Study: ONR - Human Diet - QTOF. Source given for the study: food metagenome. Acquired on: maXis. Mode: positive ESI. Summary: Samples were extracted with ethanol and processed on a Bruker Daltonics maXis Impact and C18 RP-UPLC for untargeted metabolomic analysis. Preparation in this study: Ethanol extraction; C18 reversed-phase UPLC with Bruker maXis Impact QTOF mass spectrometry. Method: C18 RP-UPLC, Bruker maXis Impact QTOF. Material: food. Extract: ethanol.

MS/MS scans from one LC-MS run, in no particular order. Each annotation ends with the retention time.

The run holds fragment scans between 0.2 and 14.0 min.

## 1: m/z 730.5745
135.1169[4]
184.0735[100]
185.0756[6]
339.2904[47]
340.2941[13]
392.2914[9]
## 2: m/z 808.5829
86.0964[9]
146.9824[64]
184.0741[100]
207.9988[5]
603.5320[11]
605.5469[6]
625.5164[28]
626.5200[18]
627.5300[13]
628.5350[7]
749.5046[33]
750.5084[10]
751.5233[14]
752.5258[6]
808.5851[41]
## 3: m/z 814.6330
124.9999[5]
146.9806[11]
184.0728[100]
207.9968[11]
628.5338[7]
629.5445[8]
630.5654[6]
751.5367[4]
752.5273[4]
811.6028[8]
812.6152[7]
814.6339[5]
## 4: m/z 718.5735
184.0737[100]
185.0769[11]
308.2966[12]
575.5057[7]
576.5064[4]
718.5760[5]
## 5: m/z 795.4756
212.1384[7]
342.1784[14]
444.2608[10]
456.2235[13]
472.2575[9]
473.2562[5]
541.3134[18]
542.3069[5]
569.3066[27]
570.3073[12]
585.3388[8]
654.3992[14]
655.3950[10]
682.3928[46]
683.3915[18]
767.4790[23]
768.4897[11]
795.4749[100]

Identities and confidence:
1 (730.5745): Composition C41H81NO7P+; not identified further. Class: Glycerophospholipids. RT = 9.63 min.
Peak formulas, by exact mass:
135.1169: C10H15+
184.0735: C5H15NO4P+
339.2904: C21H39O3+
2 (808.5829): [M+H]+ of PC 38:5, C46H82NO8P. RT = 8.37 min.
Peak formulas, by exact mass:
86.0964: C5H12N+
184.0741: C5H15NO4P+
625.5164: C34H74O7P+
808.5851: precursor
3 (814.6330): C46H89NO8P+; most likely C46H88NO8P as [M+H]+. No structure assigned. Class: Glycerophospholipids. RT = 7.97 min.
Peak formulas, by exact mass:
124.9999: C2H6O4P+
184.0728: C5H15NO4P+
814.6339: precursor
4 (718.5735): Level 3: PC O-32:1 | C40H80NO7P | [M+H]+. RT = 9.20 min.
Peak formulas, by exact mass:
184.0737: C5H15NO4P+
575.5057: C37H67O4+
718.5760: precursor
5 (795.4756): C41H63N8O8+; most likely C41H62N8O8 as [M+H]+. No structure assigned. Class: Carboxylic acids and derivatives. RT = 6.20 min.
Peak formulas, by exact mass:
212.1384: C8H16N6O+•
342.1784: C14H24N5O5+
473.2562: C28H33N4O3+
541.3134: C28H41N6O5+
569.3066: C24H41N8O8+
585.3388: C30H45N6O6+
682.3928: C35H52N7O7+
683.3915: C39H51N6O5+
795.4749: precursor
Possible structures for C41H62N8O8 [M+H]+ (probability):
CC(C)CC1N=C(O)C(CC(C)C)N=C(O)C(CC(C)C)N=C(O)CN=C(O)CN=C(O)C(Cc2ccccc2)N=C(O)C2CCCN2C(=O)C2CCCN2C1=O, p=0.20
CCC(C)C1N=C(O)C(CC(C)C)N=C(O)C(CC(C)C)N=C(O)CN=C(O)CN=C(O)C(Cc2ccccc2)N=C(O)C2CCCN2C(=O)C2CCCN2C1=O (in silico), p=0.05
CCC(C)C1N=C(O)C(CC(C)C)N=C(O)CN=C(O)CN=C(O)C(Cc2ccccc2)N=C(O)C2CCCN2C(=O)C2CCCN2C(=O)C(CC(C)C)N=C1O (in silico), p=0.05
CCC(C)C1N=C(O)CN=C(O)CN=C(O)C(Cc2ccccc2)N=C(O)C2CCCN2C(=O)C2CCCN2C(=O)C(CC(C)C)N=C(O)C(CC(C)C)N=C1O (in silico), p=0.03
something else, p=0.67
